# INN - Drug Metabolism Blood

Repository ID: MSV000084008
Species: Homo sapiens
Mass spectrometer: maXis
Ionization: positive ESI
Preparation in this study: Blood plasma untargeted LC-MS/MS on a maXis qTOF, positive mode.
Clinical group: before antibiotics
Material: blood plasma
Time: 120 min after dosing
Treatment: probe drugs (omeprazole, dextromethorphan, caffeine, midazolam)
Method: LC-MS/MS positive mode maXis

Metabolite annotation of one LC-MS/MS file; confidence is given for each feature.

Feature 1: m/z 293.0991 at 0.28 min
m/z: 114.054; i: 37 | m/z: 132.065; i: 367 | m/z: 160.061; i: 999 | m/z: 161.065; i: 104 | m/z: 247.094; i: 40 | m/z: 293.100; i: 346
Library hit: EDTA; C10H16N2O8; [M+H]+; C(C(=O)O)N(CCN(CC(=O)O)CC(=O)O)CC(=O)O. Class: Carboxylic acids and derivatives.
Peak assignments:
- 114.054 = C5H8NO2+
- 132.065 = C5H10NO3+
- 160.061 = C6H10NO4+ from *CCN(CC(=O)O)CC(=O)O
- 247.094 = C9H15N2O6+ (CH2O2 lost)
- 293.100 = C10H17N2O8+ precursor

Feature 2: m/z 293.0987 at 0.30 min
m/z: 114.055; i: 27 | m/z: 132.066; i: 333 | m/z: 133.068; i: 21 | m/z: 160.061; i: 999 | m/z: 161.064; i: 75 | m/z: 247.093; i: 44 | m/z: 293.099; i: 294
Putatively EDTA (C10H16N2O8, [M+H]+): O=C(O)CN(CCN(CC(=O)O)CC(=O)O)CC(=O)O. Belongs to Organic acids and derivatives / Carboxylic acids and derivatives.
Peak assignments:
- 114.055 = C5H8NO2+
- 132.066 = C5H10NO3+
- 160.061 = C6H10NO4+ from *CCN(CC(=O)O)CC(=O)O
- 247.093 = C9H15N2O6+ (CH2O2 lost)
- 293.099 = C10H17N2O8+ precursor

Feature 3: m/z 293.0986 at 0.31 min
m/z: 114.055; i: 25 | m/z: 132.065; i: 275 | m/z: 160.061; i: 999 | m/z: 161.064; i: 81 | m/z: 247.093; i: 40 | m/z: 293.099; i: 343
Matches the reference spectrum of EDTA. Formula C10H16N2O8, ion [M+H]+, structure O=C(O)CN(CCN(CC(=O)O)CC(=O)O)CC(=O)O. No standard was run, so an isomer is possible. (Carboxylic acids and derivatives).
Peak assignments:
- 114.055 = C5H8NO2+
- 132.065 = C5H10NO3+
- 160.061 = C6H10NO4+ from *CCN(CC(=O)O)CC(=O)O
- 247.093 = C9H15N2O6+ (CH2O2 lost)
- 293.099 = C10H17N2O8+ precursor

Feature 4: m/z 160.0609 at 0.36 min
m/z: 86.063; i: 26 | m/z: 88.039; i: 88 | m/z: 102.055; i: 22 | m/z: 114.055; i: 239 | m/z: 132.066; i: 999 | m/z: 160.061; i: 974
The ion is C6H10NO4+. Possibly formed in the source. (p = 0.96).
Peak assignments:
- 88.039 = C3H6NO2+ (C3H4O2 lost)
- 114.055 = C5H8NO2+ (CH2O2 lost)
- 132.066 = C5H10NO3+ (CO lost)
- 160.061 = C6H10NO4+ precursor

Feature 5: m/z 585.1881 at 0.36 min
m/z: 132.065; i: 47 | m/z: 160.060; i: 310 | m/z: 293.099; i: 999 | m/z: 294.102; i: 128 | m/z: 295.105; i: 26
The ion is C20H33N4O16+. Likely class: Carboxylic acids and derivatives. (p = 0.98).
Peak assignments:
- 132.065 = C5H10NO3+
- 160.060 = C6H10NO4+

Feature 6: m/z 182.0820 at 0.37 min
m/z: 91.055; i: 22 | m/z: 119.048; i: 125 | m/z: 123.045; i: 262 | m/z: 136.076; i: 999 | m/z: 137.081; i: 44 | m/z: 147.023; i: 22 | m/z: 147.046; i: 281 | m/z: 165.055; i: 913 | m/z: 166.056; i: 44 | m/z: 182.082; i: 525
Tyrosine, C9H11NO3, [M+H]+, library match (level 2). SMILES NC(Cc1ccc(O)cc1)C(=O)O. Belongs to Carboxylic acids and derivatives.
Peak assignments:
- 119.048 = C8H7O+ (CH5NO2 lost)
- 123.045 = C7H7O2+ (C2H5NO lost)
- 136.076 = C8H10NO+ (CH2O2 lost)
- 165.055 = C9H9O3+ (NH3 lost)
- 182.082 = C9H12NO3+ precursor

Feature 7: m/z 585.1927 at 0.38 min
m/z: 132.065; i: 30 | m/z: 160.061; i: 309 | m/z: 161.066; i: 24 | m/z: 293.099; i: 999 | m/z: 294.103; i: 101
The ion is C20H33N4O16+. Likely class: Carboxylic acids and derivatives. (p = 0.92).
Peak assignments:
- 160.061 = C6H10NO4+

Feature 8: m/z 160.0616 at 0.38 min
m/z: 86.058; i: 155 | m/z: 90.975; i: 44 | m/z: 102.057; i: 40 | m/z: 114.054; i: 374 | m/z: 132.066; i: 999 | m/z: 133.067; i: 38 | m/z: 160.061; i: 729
The ion is C6H10NO4+. Possibly formed in the source. (p = 0.96).
Peak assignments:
- 86.058 = C4H8NO+ (C2H2O3 lost)
- 102.057 = C4H8NO2+ (C2H2O2 lost)
- 114.054 = C5H8NO2+ (CH2O2 lost)
- 132.066 = C5H10NO3+ (CO lost)
- 160.061 = C6H10NO4+ precursor

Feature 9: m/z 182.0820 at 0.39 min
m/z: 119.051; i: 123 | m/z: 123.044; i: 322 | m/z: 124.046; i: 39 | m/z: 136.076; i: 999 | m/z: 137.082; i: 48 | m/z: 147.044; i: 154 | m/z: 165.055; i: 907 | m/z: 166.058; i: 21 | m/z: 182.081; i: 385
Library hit: Tyrosine; C9H11NO3; [M+H]+; NC(Cc1ccc(O)cc1)C(=O)O. A positional isomer or stereoisomer could give the same spectrum. Belongs to Organic acids and derivatives > Carboxylic acids and derivatives.
Peak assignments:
- 119.051 = C8H7O+ (CH5NO2 lost)
- 123.044 = C7H7O2+ (C2H5NO lost)
- 136.076 = C8H10NO+ (CH2O2 lost)
- 147.044 = C9H7O2+ (H2O + NH3 lost)
- 165.055 = C9H9O3+ (NH3 lost)
- 182.081 = C9H12NO3+ precursor

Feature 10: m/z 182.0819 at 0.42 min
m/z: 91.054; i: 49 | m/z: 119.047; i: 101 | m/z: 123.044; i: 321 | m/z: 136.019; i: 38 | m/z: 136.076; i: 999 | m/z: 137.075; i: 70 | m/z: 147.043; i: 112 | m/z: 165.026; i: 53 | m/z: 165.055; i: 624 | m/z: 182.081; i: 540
Neutral formula C9H11NO3 ([M+H]+); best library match Tyrosine, SMILES NC(Cc1ccc(O)cc1)C(=O)O. Regioisomers cannot be ruled out by MS2. (Organic acids and derivatives > Carboxylic acids and derivatives).
Peak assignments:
- 91.054 = C7H7+ (C2H5NO3 lost)
- 123.044 = C7H7O2+ (C2H5NO lost)
- 136.076 = C8H10NO+ (CH2O2 lost)
- 147.043 = C9H7O2+ (H2O + NH3 lost)
- 165.055 = C9H9O3+ (NH3 lost)
- 182.081 = C9H12NO3+ precursor

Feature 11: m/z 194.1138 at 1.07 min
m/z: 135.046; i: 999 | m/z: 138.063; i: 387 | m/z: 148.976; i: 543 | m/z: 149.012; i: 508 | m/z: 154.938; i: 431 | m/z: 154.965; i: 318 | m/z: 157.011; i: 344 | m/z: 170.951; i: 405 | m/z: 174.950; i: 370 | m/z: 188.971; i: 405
Not annotated.

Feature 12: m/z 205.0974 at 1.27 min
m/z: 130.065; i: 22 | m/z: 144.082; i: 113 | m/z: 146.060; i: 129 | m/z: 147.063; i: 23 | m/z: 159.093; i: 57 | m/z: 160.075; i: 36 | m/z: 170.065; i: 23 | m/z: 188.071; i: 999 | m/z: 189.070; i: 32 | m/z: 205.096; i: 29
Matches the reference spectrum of Tryptophan. Formula C11H12N2O2, ion [M+H]+, structure NC(Cc1c[nH]c2ccccc12)C(=O)O. Could also be O=C(O)CNCc1c[nH]c2ccccc12. Belongs to Organoheterocyclic compounds / Indoles and derivatives.
Peak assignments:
- 144.082 = C10H10N+ (CH3NO2 lost)
- 146.060 = C9H8NO+ (C2H5NO lost)
- 159.093 = C10H11N2+ (CH2O2 lost)
- 188.071 = C11H10NO2+ (NH3 lost)
- 205.096 = C11H13N2O2+ precursor

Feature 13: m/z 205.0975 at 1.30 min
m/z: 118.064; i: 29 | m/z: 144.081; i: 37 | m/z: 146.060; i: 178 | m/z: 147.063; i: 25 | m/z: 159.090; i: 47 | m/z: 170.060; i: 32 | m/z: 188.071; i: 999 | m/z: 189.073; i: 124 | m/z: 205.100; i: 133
[M+H]+ of Tryptophan (C11H12N2O2); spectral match. NC(Cc1c[nH]c2ccccc12)C(=O)O Ambiguous: O=C(O)CNCc1c[nH]c2ccccc12 fits too. Class: Organoheterocyclic compounds > Indoles and derivatives.
Peak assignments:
- 118.064 = C8H8N+ (C3H5NO2 lost)
- 144.081 = C10H10N+ (CH3NO2 lost)
- 146.060 = C9H8NO+ (C2H5NO lost)
- 159.090 = C10H11N2+ (CH2O2 lost)
- 170.060 = C11H8NO+ (H2O + NH3 lost)
- 188.071 = C11H10NO2+ (NH3 lost)

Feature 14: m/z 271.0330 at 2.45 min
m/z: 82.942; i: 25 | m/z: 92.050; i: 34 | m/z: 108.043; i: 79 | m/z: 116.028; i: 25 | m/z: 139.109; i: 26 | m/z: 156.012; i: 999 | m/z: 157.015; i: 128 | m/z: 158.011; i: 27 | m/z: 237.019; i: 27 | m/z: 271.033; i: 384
Level 2: sulfamethizole | C9H10N4O2S2 | [M+H]+ | Cc1nnc(NS(=O)(=O)c2ccc(N)cc2)s1. Class: Benzenoids > Benzene and substituted derivatives.
Peak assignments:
- 92.050 = C6H6N+ from *c1ccc(N)cc1
- 108.043 = C6H6NO+
- 116.028 = C3H6N3S+
- 156.012 = C6H6NO2S+ from *S(=O)(=O)c1ccc(N)cc1
- 158.011 = C6H8NS2+
- 271.033 = C9H11N4O2S2+ precursor

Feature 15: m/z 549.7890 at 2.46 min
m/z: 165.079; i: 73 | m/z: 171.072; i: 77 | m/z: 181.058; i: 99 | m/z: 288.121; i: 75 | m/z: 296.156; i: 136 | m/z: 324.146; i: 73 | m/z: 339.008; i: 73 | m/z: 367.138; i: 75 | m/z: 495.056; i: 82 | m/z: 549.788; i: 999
No annotation.

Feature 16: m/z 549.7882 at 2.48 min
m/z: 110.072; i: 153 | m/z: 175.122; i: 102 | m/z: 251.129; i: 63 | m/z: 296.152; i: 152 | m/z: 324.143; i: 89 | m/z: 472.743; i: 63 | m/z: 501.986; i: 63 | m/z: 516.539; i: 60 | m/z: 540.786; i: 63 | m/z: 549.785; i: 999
Unknown.

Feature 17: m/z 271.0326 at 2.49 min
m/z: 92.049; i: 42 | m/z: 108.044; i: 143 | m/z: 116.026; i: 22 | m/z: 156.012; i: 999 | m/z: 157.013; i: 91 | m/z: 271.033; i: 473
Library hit: sulfamethizole; C9H10N4O2S2; [M+H]+; Cc1nnc(NS(=O)(=O)c2ccc(N)cc2)s1. Regioisomers cannot be ruled out by MS2. (Benzene and substituted derivatives).
Peak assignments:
- 92.049 = C6H6N+ from *c1ccc(N)cc1
- 108.044 = C6H6NO+
- 156.012 = C6H6NO2S+ from *S(=O)(=O)c1ccc(N)cc1
- 271.033 = C9H11N4O2S2+ precursor

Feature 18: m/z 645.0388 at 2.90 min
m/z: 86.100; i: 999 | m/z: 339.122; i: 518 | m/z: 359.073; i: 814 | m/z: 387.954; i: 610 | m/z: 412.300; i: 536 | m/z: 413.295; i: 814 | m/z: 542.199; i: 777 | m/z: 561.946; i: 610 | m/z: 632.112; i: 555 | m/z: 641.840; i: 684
No annotation.

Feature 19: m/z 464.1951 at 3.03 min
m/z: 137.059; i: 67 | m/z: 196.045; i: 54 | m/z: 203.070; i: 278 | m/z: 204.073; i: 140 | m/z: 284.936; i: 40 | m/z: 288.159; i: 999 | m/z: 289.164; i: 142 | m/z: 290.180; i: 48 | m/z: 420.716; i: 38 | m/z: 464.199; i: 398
Ion C23H30NO9+, likely [M+H]+ of C23H29NO9; structure open. Likely class: Organooxygen compounds. (p = 0.93).
Peak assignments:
- 137.059 = C8H9O2+
- 196.045 = C5H10NO7+
- 203.070 = C12H11O3+
- 288.159 = C17H22NO3+
Chance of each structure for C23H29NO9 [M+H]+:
- COc1cc(C=CC=CC(=O)N2CCCCC2)ccc1OC1OC(C(=O)O)C(O)C(O)C1O (in silico) (20%)
- other (80%)

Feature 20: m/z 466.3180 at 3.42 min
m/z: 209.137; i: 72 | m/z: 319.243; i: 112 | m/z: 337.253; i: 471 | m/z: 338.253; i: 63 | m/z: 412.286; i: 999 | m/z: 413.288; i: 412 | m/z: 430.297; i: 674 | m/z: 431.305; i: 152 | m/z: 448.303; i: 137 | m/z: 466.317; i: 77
Formula C26H43NO6, ion [M+H]+. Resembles glycocholic acid (CC(CCC(=O)NCC(=O)O)C1CCC2C3C(O)CC4CC(O)CCC4(C)C3CC(O)C12C) but not peak for peak; possibly an isomer. Belongs to Steroids and steroid derivatives.
Peak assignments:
- 209.137 = C9H21O5+
- 319.243 = C24H31+
- 337.253 = C24H33O+
- 338.253 = C16H36NO6+
- 412.286 = C26H38NO3+ (3 H2O lost)
- 430.297 = C26H40NO4+ (2 H2O lost)
- 448.303 = C26H42NO5+ (H2O lost)
- 466.317 = C26H44NO6+ precursor

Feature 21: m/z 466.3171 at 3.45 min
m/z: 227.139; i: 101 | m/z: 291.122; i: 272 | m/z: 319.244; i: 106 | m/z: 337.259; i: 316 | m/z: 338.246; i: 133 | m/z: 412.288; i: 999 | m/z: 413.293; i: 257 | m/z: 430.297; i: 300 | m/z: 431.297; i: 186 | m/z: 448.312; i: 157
Formula C26H43NO6, ion [M+H]+. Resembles glycocholic acid (CC(CCC(=O)NCC(=O)O)C1CCC2C3C(O)CC4CC(O)CCC4(C)C3CC(O)C12C) but not peak for peak; possibly an isomer. Compound class: Lipids and lipid-like molecules / Steroids and steroid derivatives.
Peak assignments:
- 412.288 = C26H38NO3+ (3 H2O lost)
- 430.297 = C26H40NO4+ (2 H2O lost)

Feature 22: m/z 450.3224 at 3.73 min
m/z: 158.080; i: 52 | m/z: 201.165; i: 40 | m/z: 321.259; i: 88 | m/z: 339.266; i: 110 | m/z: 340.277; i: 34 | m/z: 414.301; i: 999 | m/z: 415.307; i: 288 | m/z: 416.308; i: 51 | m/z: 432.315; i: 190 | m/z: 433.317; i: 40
Putatively Glycoursodeoxycholic acid (C26H43NO5, [M+H]+): CC(CCC(=O)NCC(=O)O)C1CCC2C3C(O)CC4CC(O)CCC4(C)C3CCC12C Alternative with the same formula: Glycohyodeoxycholic acid (CC(CCC(=O)NCC(=O)O)C1CCC2C3CC(O)C4CC(O)CCC4(C)C3CCC12C). Belongs to Lipids and lipid-like molecules / Steroids and steroid derivatives.
Peak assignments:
- 158.080 = C7H12NO3+
- 201.165 = C15H21+
- 321.259 = C24H33+
- 339.266 = C24H35O+
- 414.301 = C26H40NO3+ (2 H2O lost)
- 432.315 = C26H42NO4+ (H2O lost)

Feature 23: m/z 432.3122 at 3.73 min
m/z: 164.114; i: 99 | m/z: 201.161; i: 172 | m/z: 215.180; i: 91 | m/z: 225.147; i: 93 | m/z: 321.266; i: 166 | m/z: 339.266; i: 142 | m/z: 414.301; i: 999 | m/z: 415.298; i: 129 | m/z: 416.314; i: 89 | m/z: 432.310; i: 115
The ion is C26H42NO4+. (p = 0.97).
Peak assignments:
- 215.180 = C16H23+
- 225.147 = C13H21O3+
- 339.266 = C24H35O+ (C2H7NO3 lost)
- 414.301 = C26H40NO3+ (H2O lost)
- 432.310 = C26H42NO4+ precursor

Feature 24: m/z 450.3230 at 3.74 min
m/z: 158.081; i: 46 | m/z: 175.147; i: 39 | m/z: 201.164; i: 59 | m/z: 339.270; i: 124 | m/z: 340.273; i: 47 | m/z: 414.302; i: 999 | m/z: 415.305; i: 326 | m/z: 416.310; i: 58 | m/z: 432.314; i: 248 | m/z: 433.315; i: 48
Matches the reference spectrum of Glycoursodeoxycholic acid. Formula C26H43NO5, ion [M+H]+, structure CC(CCC(=O)NCC(=O)O)C1CCC2C3C(O)CC4CC(O)CCC4(C)C3CCC12C. Class: Steroids and steroid derivatives.
Peak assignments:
- 158.081 = C7H12NO3+ from *C(C)CCC(=O)NCC(=O)O
- 175.147 = C13H19+
- 201.164 = C15H21+
- 339.270 = C24H35O+
- 414.302 = C26H40NO3+ (2 H2O lost)
- 432.314 = C26H42NO4+ (H2O lost)

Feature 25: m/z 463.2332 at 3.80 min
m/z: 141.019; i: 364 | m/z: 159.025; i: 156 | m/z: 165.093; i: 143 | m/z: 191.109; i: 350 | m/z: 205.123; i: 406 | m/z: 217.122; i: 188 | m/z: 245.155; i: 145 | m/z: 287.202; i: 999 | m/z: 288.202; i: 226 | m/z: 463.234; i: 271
The ion is C25H35O8+. (p = 0.97).
Peak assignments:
- 141.019 = C6H5O4+
- 205.123 = C13H17O2+
- 217.122 = C14H17O2+
- 245.155 = C16H21O2+
- 287.202 = C19H27O2+
- 463.234 = C25H35O8+ precursor

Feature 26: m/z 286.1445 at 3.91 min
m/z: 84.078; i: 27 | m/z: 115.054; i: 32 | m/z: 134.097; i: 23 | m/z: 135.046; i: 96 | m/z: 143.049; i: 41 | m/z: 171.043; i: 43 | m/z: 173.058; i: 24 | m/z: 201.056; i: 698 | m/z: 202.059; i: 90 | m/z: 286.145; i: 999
[M+H]+ of Piperine (C17H19NO3); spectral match. C(C=CC(=O)N1CCCCC1)=Cc1ccc2c(c1)OCO2 Isomers are not excluded. (Alkaloids and derivatives).
Peak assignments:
- 115.054 = C9H7+
- 135.046 = C8H7O2+
- 143.049 = C10H7O+
- 171.043 = C11H7O2+
- 173.058 = C11H9O2+ from *C=CC=Cc1ccc2c(c1)OCO2
- 201.056 = C12H9O3+ from *C(=O)C=CC=Cc1ccc2c(c1)OCO2
- 286.145 = C17H20NO3+ precursor

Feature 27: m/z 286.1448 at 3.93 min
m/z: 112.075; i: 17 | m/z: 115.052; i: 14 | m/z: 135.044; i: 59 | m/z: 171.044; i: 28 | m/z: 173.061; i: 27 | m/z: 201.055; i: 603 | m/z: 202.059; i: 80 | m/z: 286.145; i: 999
[M+H]+, C17H19NO3, O=C(C=CC=Cc1ccc2c(c1)OCO2)N1CCCCC1, Piperine [level 2] Stereochemistry is not determined. (Alkaloids and derivatives).
Peak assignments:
- 112.075 = C6H10NO+ from *C(=O)N1CCCCC1
- 135.044 = C8H7O2+
- 171.044 = C11H7O2+
- 173.061 = C11H9O2+ from *C=CC=Cc1ccc2c(c1)OCO2
- 201.055 = C12H9O3+ from *C(=O)C=CC=Cc1ccc2c(c1)OCO2
- 286.145 = C17H20NO3+ precursor

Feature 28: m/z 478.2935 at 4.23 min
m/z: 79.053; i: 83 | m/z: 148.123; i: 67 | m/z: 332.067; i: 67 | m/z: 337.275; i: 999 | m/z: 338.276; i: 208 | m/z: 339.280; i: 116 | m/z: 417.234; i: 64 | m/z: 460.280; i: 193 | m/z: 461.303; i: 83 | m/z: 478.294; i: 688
LPE 18:2, C23H44NO7P, [M+H]+; lysophosphatidylethanolamine by its class-specific fragments. Double-bond position and branching are not determined.
Peak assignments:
- 79.053 = C6H7+
- 337.275 = C21H37O3+
- 460.280 = C23H43NO6P+ (H2O lost)
- 478.294 = C23H45NO7P+ precursor

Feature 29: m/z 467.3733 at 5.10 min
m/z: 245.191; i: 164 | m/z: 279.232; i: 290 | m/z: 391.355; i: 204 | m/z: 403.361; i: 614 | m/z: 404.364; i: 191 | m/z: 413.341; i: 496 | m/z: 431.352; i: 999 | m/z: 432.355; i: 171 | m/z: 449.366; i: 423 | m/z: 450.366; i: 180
Tentative composition C28H51O5+. (p = 0.80).
Peak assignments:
- 245.191 = C17H25O+
- 279.232 = C18H31O2+
- 391.355 = C26H47O2+ (C2H4O3 lost)
- 403.361 = C27H47O2+ (CH2O2 + H2O lost)
- 413.341 = C28H45O2+ (3 H2O lost)
- 431.352 = C28H47O3+ (2 H2O lost)
- 449.366 = C28H49O4+ (H2O lost)

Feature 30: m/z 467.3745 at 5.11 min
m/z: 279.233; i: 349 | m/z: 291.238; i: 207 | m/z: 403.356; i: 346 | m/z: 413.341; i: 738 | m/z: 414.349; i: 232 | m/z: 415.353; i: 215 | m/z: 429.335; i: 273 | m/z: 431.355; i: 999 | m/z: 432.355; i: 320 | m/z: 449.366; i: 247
Tentative composition C28H51O5+. (p = 0.80).
Peak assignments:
- 279.233 = C18H31O2+
- 403.356 = C27H47O2+ (CH2O2 + H2O lost)
- 413.341 = C28H45O2+ (3 H2O lost)
- 431.355 = C28H47O3+ (2 H2O lost)
- 449.366 = C28H49O4+ (H2O lost)

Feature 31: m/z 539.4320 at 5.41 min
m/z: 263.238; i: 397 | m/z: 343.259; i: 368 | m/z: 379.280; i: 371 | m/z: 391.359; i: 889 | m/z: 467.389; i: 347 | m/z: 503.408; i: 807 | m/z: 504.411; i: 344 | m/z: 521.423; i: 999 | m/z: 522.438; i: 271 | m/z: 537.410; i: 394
Tentative composition C32H59O6+. (p = 0.53).
Peak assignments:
- 263.238 = C18H31O+
- 379.280 = C23H39O4+
- 391.359 = C26H47O2+
- 467.389 = C32H51O2+ (H8O4 lost)
- 503.408 = C32H55O4+ (2 H2O lost)
- 521.423 = C32H57O5+ (H2O lost)
Chance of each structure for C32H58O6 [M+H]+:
- 13,20-dioxodotriacontanedioic acid, O=C(O)CCCCCCCCCCCC(=O)CCCCCCC(=O)CCCCCCCCCCCC(=O)O (21%)
- other (79%)

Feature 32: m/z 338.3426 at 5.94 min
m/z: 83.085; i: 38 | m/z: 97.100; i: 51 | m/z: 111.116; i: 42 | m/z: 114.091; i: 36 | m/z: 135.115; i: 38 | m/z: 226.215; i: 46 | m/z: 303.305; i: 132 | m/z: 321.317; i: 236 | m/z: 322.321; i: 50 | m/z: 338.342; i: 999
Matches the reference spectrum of FA 22:1 amide: C22H43NO, ion [M+H]+. (fatty acid amide).
Peak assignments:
- 83.085 = C6H11+
- 97.100 = C7H13+
- 111.116 = C8H15+
- 114.091 = C6H12NO+
- 135.115 = C10H15+
- 226.215 = C14H28NO+
- 303.305 = C22H39+ (H2O + NH3 lost)
- 321.317 = C22H41O+ (NH3 lost)
- 338.342 = C22H44NO+ precursor

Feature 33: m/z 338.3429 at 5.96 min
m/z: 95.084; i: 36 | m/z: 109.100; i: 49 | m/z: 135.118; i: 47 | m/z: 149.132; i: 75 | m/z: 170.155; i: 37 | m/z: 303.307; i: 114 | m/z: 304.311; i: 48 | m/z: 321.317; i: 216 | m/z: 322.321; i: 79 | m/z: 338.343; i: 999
Lipid FA 22:1 amide (C22H43NO, [M+H]+); chains and positions are not fixed. (p = 0.94).
Peak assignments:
- 95.084 = C7H11+
- 109.100 = C8H13+
- 135.118 = C10H15+
- 149.132 = C11H17+
- 170.155 = C10H20NO+
- 303.307 = C22H39+ (H2O + NH3 lost)
- 321.317 = C22H41O+ (NH3 lost)
- 338.343 = C22H44NO+ precursor
